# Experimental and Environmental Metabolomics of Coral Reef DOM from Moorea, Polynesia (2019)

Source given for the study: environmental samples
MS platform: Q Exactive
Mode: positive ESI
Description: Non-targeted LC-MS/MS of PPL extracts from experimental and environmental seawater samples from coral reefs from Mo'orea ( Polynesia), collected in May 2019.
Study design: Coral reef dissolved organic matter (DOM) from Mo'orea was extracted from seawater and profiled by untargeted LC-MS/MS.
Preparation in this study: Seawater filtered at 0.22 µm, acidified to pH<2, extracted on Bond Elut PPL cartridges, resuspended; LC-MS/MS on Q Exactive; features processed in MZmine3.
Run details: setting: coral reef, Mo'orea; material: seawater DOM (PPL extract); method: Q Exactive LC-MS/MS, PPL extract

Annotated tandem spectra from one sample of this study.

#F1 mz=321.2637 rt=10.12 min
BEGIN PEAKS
[81.070] 258 C6H9+
[89.060] 999
[93.070] 280 C7H9+
[95.086] 385 C7H11+
[107.086] 316 C8H11+
[109.101] 288 C8H13+
[119.086] 264 C9H11+
[121.101] 368
[133.086] 317
[133.101] 339
[135.117] 250 C10H15+ (loss of C7H22O5)
[147.117] 273 C11H15+ (loss of C6H22O5)
[159.117] 227 C12H15+ (loss of C5H22O5)
[175.148] 217 C13H19+ (loss of C4H18O5)
[217.159] 316
[219.138] 290
[285.221] 280
[303.232] 490
END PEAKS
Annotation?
Ion C17H37O5+, likely [M+H]+ of C17H36O5; structure open. Confidence 0.98.
Chance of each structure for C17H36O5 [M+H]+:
- 2-[2-[2-(2-nonoxyethoxy)ethoxy]ethoxy]ethanol, CCCCCCCCCOCCOCCOCCOCCO (18%)
- something else (82%)

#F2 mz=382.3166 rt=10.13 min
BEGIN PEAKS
[81.070] 202 C6H9+
[89.060] 999 C4H9O2+
[93.070] 201 C7H9+
[95.049] 543 C6H7O+
[95.086] 423 C7H11+
[105.033] 285 C7H5O+
[107.086] 294 C8H11+
[121.101] 210
[133.086] 530
[140.107] 762
[158.118] 522 C8H16NO2+
[163.076] 344
[172.133] 219 C9H18NO2+
[239.149] 283 C10H23O6+ (loss of C9H21N)
[332.259] 578
[347.168] 282
[350.269] 620
[365.291] 279
END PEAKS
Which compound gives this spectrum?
Ion formula C19H44NO6+; adduct and structure open. Likely class: Organooxygen compounds. Confidence 1.00.

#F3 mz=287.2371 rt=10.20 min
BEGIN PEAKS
[95.086] 155 C7H11+ (loss of C13H20O)
[109.101] 189 C8H13+ (loss of C12H18O)
[121.101] 128
[123.080] 331
[133.101] 141
[147.117] 149 C11H15+ (loss of C9H16O)
[159.117] 130 C12H15+ (loss of C8H16O)
[161.096] 183 C11H13O+ (loss of C9H18)
[173.133] 144 C13H17+ (loss of C7H14O)
[175.112] 438 C12H15O+ (loss of C8H16)
[189.128] 400 C13H17O+ (loss of C7H14)
[201.164] 229 C15H21+ (loss of C5H10O)
[203.180] 999 C15H23+ (loss of C5H8O)
[217.159] 262 C15H21O+ (loss of C5H10)
[219.174] 850 C15H23O+ (loss of C5H8)
[231.174] 706 C16H23O+ (loss of C4H8)
[269.190] 185
[287.237] 220 precursor
END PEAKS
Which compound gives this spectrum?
Ion formula C20H31O+; adduct and structure open. Confidence 1.00.

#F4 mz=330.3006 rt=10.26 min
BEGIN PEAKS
[81.070] 735 C6H9+
[83.086] 502 C6H11+
[93.070] 253 C7H9+
[95.086] 844 C7H11+
[97.101] 499 C7H13+
[107.086] 290 C8H11+
[109.101] 609 C8H13+
[119.086] 226 C9H11+
[121.101] 342
[123.117] 283 C9H15+
[133.101] 323
[147.117] 255 C11H15+ (loss of C8H25NO3)
[161.133] 227 C12H17+ (loss of C7H23NO3)
[245.227] 590 C18H29+ (loss of CH11NO3)
[263.237] 551 C18H31O+ (loss of CH9NO2)
[280.264] 999 C18H34NO+ (loss of CH6O2)
[281.212] 617
[312.290] 975 C19H38NO2+ (loss of H2O)
END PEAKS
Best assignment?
Ion formula C19H40NO3+; adduct and structure open. Likely class: Fatty Acyls. Confidence 0.99.

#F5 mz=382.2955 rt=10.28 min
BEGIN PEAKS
[95.049] 139 C6H7O+
[95.086] 63 C7H11+
[109.101] 118 C8H13+
[154.123] 999 C9H16NO+
[172.133] 747 C9H18NO2+
[186.149] 57 C10H20NO2+ (loss of C12H20O2)
END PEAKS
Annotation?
Ion formula C22H40NO4+; adduct and structure open. Confidence 0.99.

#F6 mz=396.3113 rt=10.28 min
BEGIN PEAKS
[81.070] 89 C6H9+
[85.101] 123 C6H13+
[89.060] 336
[93.070] 87 C7H9+
[95.086] 114 C7H11+
[107.086] 84 C8H11+
[109.101] 140 C8H13+
[133.086] 224
[133.101] 78
[154.123] 457 C9H16NO+
[172.133] 607 C9H18NO2+
[239.149] 127
[328.264] 229 C22H34NO+ (loss of CH8O3)
[329.248] 167 C22H33O2+ (loss of CH9NO2)
[346.274] 811 C22H36NO2+ (loss of CH6O2)
[364.285] 999 C22H38NO3+ (loss of CH4O)
[379.305] 132
[396.316] 282
END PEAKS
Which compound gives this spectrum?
Ion formula C23H42NO4+; adduct and structure open. Confidence 0.99.

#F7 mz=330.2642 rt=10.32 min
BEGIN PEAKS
[81.070] 528 C6H9+
[93.070] 563 C7H9+
[95.086] 620 C7H11+
[107.086] 394 C8H11+
[109.101] 454 C8H13+
[121.101] 961
[135.117] 363 C10H15+ (loss of C8H21NO4)
[138.128] 433
[153.128] 917 C10H17O+ (loss of C8H19NO3)
[156.139] 514 C9H18NO+ (loss of C9H18O3)
[157.142] 368
[263.201] 365 C17H27O2+ (loss of CH9NO2)
[277.217] 603 C18H29O2+ (loss of 2 H2O + NH3)
[280.236] 388
[281.212] 999 C17H29O3+ (loss of CH7NO)
[285.263] 809
[286.246] 429
[313.238] 731 C18H33O4+ (loss of NH3)
END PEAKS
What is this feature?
Ion formula C18H36NO4+; adduct and structure open. Confidence 1.00.

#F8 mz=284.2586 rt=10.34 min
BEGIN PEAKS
[81.070] 999 C6H9+
[83.086] 517 C6H11+
[93.070] 205 C7H9+ (loss of C10H25NO2)
[95.086] 745 C7H11+ (loss of C10H23NO2)
[97.101] 478 C7H13+ (loss of C10H21NO2)
[109.101] 627 C8H13+ (loss of C9H21NO2)
[111.117] 282 C8H15+ (loss of C9H19NO2)
[121.101] 213
[123.117] 562 C9H15+ (loss of C8H19NO2)
[133.101] 254
[141.127] 946 C9H17O+ (loss of C8H17NO)
[147.117] 203 C11H15+ (loss of C6H19NO2)
[161.133] 191
[221.227] 190 C16H29+ (loss of CH5NO2)
[231.211] 704 C17H27+ (loss of 2 H2O + NH3)
[249.221] 601 C17H29O+ (loss of H2O + NH3)
[267.232] 392 C17H31O2+ (loss of NH3)
[284.261] 456 precursor
END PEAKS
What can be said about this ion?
Ion formula C17H34NO2+; adduct and structure open. Confidence 1.00.

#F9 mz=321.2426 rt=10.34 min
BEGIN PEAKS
[81.070] 401 C6H9+
[93.070] 371 C7H9+
[95.086] 471 C7H11+
[107.086] 526 C8H11+
[109.101] 544 C8H13+
[119.086] 346 C9H11+
[121.101] 588
[123.117] 431 C9H15+ (loss of C11H18O3)
[133.101] 441
[135.117] 383 C10H15+ (loss of C10H18O3)
[147.117] 357 C11H15+ (loss of C9H18O3)
[149.133] 967 C11H17+ (loss of C9H16O3)
[151.112] 246 C10H15O+ (loss of C10H18O2)
[159.117] 330 C12H15+ (loss of C8H18O3)
[175.148] 308 C13H19+ (loss of C7H14O3)
[217.159] 412 C15H21O+ (loss of C5H12O2)
[285.221] 391 C20H29O+ (loss of 2 H2O)
[303.231] 999 C20H31O2+ (loss of H2O)
END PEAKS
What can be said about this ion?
Ion C20H33O3+, likely [M+H]+ of C20H32O3; structure open. Likely class: Prenol lipids. Confidence 0.82.

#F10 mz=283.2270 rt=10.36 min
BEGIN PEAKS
[79.054] 82 C6H7+
[81.070] 268 C6H9+
[83.086] 110 C6H11+
[93.070] 139 C7H9+ (loss of C10H22O3)
[95.086] 331 C7H11+ (loss of C10H20O3)
[97.065] 170 C6H9O+ (loss of C11H22O2)
[107.086] 175 C8H11+ (loss of C9H20O3)
[109.101] 180 C8H13+ (loss of C9H18O3)
[121.101] 337
[123.117] 86 C9H15+ (loss of C8H16O3)
[133.101] 143
[135.117] 214 C10H15+ (loss of C7H16O3)
[147.117] 202 C11H15+ (loss of C6H16O3)
[149.133] 79 C11H17+ (loss of C6H14O3)
[229.195] 172 C17H25+ (loss of 3 H2O)
[247.206] 209 C17H27O+ (loss of 2 H2O)
[265.216] 999 C17H29O2+ (loss of H2O)
[283.227] 85 precursor
END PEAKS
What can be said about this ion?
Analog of FA 18:2;O; mass difference -14.0157, -CH2. Formula C17H30O3, [M+H]+. Probably one CH2 fewer (demethylated form or lower homolog); the site is not known. The scaffold is a hypothesis.

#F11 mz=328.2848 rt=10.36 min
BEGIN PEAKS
[81.070] 303 C6H9+
[93.070] 182 C7H9+
[95.086] 389 C7H11+
[104.071] 442
[107.086] 196 C8H11+
[109.101] 267 C8H13+
[111.080] 155 C7H11O+
[121.101] 201
[125.096] 182 C8H13O+
[133.101] 346
[135.117] 172 C10H15+ (loss of C9H23NO3)
[149.133] 155 C11H17+ (loss of C8H21NO3)
[151.112] 416 C10H15O+ (loss of C9H23NO2)
[167.143] 197 C11H19O+ (loss of C8H19NO2)
[179.107] 153 C11H15O2+ (loss of C8H23NO)
[261.185] 245
[279.196] 370
[293.247] 999 C19H33O2+ (loss of H2O + NH3)
END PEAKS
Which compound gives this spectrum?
Ion formula C19H38NO3+; adduct and structure open. Confidence 0.97.

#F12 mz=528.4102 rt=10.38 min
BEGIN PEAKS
[85.101] 182 C6H13+
[87.044] 48 C4H7O2+
[89.060] 999 C4H9O2+
[133.086] 627
[177.112] 172 C8H17O4+
[371.228] 130 C16H35O9+ (loss of C10H23N)
[511.384] 72 C26H55O9+ (loss of NH3)
END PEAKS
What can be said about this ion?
Ion C26H58NO9+, likely [M+NH4]+ of C26H54O9; structure open. Likely class: Organooxygen compounds. Confidence 0.99.
Chance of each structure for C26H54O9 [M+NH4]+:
- CCCCCCCCCCOCCOCCOCCOCCOCCOCCOCCOCCO (46%)
- CC(C)CCCCCCCOCCOCCOCCOCCOCCOCCOCCOCCO (5%)
- something else (49%)

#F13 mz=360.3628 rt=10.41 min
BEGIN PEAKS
[81.070] 22 C6H9+
[91.054] 245 C7H7+
[93.070] 21 C7H9+
[95.086] 32 C7H11+
[107.086] 22 C8H11+
[109.101] 22 C8H13+
[121.101] 25
[139.112] 19
[140.107] 20
[157.122] 29
[163.075] 24
[168.138] 20
[172.133] 35
[186.149] 19
[200.165] 25
[268.300] 144 C18H38N+ (loss of C7H8)
[342.316] 31
[360.363] 999 precursor
END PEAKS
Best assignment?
Ion formula C25H46N+; adduct and structure open. Likely class: Benzene and substituted derivatives. Confidence 0.98.

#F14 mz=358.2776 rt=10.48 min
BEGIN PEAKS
[81.070] 961 C6H9+
[83.086] 480 C6H11+
[93.070] 255 C7H9+
[95.086] 987 C7H11+
[97.101] 400 C7H13+
[107.086] 274 C8H11+
[109.101] 697 C8H13+
[119.086] 258 C9H11+
[121.101] 363
[123.117] 427 C9H15+
[133.101] 406
[135.117] 280 C10H15+
[147.117] 301 C11H15+
[149.133] 252 C11H17+
[161.133] 287 C12H17+ (loss of C8H23NO2S)
[245.227] 999 C18H29+ (loss of C2H11NO2S)
[263.237] 951 C18H31O+ (loss of C2H9NOS)
[280.264] 816 C18H34NO+ (loss of C2H6OS)
END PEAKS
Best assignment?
Formula only (level 4): C20H39NO2S, [M+H]+.

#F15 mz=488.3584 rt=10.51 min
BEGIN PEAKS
[81.070] 228 C6H9+
[89.060] 999
[93.070] 288 C7H9+
[95.086] 265 C7H11+
[105.070] 267 C8H9+
[107.086] 394 C8H11+
[121.065] 683 C8H9O+
[121.101] 250
[133.086] 677
[147.080] 241 C10H11O+
[149.096] 409 C10H13O+
[165.091] 598 C10H13O2+
[167.107] 304 C10H15O2+
[177.112] 246
[233.190] 329 C16H25O+
[277.216] 502
[359.207] 829 C18H31O7+ (loss of C8H19N)
[471.332] 488 C26H47O7+ (loss of NH3)
END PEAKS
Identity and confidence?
Ion C26H50NO7+, likely [M+NH4]+ of C26H46O7; structure open. Likely class: Benzene and substituted derivatives. Confidence 0.97.
Chance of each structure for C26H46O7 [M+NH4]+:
- CC(C)(C)CC(C)(C)c1ccc(OCCOCCOCCOCCOCCOCCO)cc1 (51%)
- something else (49%)

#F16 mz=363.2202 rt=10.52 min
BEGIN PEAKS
[85.101] 271 C6H13+
[105.001] 999 C3H5O2S+
[177.022] 219 C6H9O4S+ (loss of C12H26O)
END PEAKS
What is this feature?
Ion C18H35O5S+, likely [M+H]+ of C18H34O5S; structure open. Likely class: Carboxylic acids and derivatives. Confidence 0.98.
Chance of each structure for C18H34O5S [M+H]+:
- CCCCCCCCCCCCOC(=O)CCS(=O)CCC(=O)O (in silico) (12%)
- something else (88%)

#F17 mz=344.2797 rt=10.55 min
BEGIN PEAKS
[81.070] 254 C6H9+
[85.065] 173 C5H9O+
[93.070] 188 C7H9+
[95.086] 345 C7H11+
[107.086] 183 C8H11+
[109.101] 211 C8H13+
[121.101] 203
[123.117] 125 C9H15+
[133.101] 165
[135.117] 162 C10H15+
[147.117] 115 C11H15+ (loss of C8H23NO4)
[149.133] 169 C11H17+ (loss of C8H21NO4)
[251.201] 213 C16H27O2+ (loss of C3H11NO2)
[259.206] 134 C18H27O+ (loss of CH11NO3)
[267.196] 438 C16H27O3+ (loss of C3H11NO)
[277.216] 508 C18H29O2+ (loss of CH9NO2)
[294.251] 265
[295.227] 999 C18H31O3+ (loss of CH7NO)
END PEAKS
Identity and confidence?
Ion formula C19H38NO4+; adduct and structure open. Confidence 0.94.

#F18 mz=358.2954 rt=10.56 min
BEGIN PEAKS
[75.044] 246 C3H7O2+
[81.070] 138 C6H9+
[91.054] 62 C7H7+
[93.070] 66 C7H9+
[95.086] 180 C7H11+
[109.101] 884 C8H13+
[119.085] 108 C9H11+
[121.101] 83
[137.096] 106 C9H13O+
[139.112] 178 C9H15O+
[154.123] 614 C9H16NO+
[155.107] 653 C9H15O2+
[156.138] 225 C9H18NO+
[172.133] 999 C9H18NO2+ (loss of C11H22O2)
[173.117] 880 C9H17O3+ (loss of C11H23NO)
[174.149] 98 C9H20NO2+ (loss of C11H20O2)
[229.144] 142 C12H21O4+ (loss of C8H19N)
[246.170] 100 C12H24NO4+ (loss of C8H16)
END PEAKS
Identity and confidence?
Ion formula C20H40NO4+; adduct and structure open. Confidence 0.93.

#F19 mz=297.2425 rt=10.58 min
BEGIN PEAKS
[79.054] 108 C6H7+
[81.070] 333 C6H9+
[83.086] 135 C6H11+
[93.070] 178 C7H9+
[95.086] 427 C7H11+
[97.065] 199 C6H9O+
[107.085] 194 C8H11+ (loss of C10H22O3)
[109.101] 241 C8H13+ (loss of C10H20O3)
[121.101] 443
[123.117] 97 C9H15+ (loss of C9H18O3)
[133.101] 93
[135.117] 300 C10H15+ (loss of C8H18O3)
[147.117] 135 C11H15+ (loss of C7H18O3)
[149.133] 108 C11H17+ (loss of C7H16O3)
[161.132] 192 C12H17+ (loss of C6H16O3)
[243.211] 95 C18H27+ (loss of 3 H2O)
[261.221] 270 C18H29O+ (loss of 2 H2O)
[279.232] 999 C18H31O2+ (loss of H2O)
END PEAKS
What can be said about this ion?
Ion formula C18H33O3+; adduct and structure open. Confidence 1.00.

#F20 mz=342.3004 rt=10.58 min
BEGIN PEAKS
[81.070] 171 C6H9+
[83.086] 72 C6H11+
[93.070] 71 C7H9+
[95.086] 233 C7H11+
[97.065] 69 C6H9O+
[97.101] 57 C7H13+
[107.086] 107 C8H11+
[109.101] 164 C8H13+
[121.101] 136
[123.117] 79 C9H15+
[133.101] 50
[135.117] 136 C10H15+
[147.117] 58 C11H15+ (loss of C9H25NO3)
[149.133] 86 C11H17+ (loss of C9H23NO3)
[279.232] 174 C18H31O2+ (loss of C2H9NO)
[289.252] 85 C20H33O+ (loss of 2 H2O + NH3)
[297.245] 86
[307.263] 999 C20H35O2+ (loss of H2O + NH3)
END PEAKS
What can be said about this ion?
Ion C20H40NO3+, likely [M+NH4]+ of C20H36O3; structure open. Confidence 0.92.
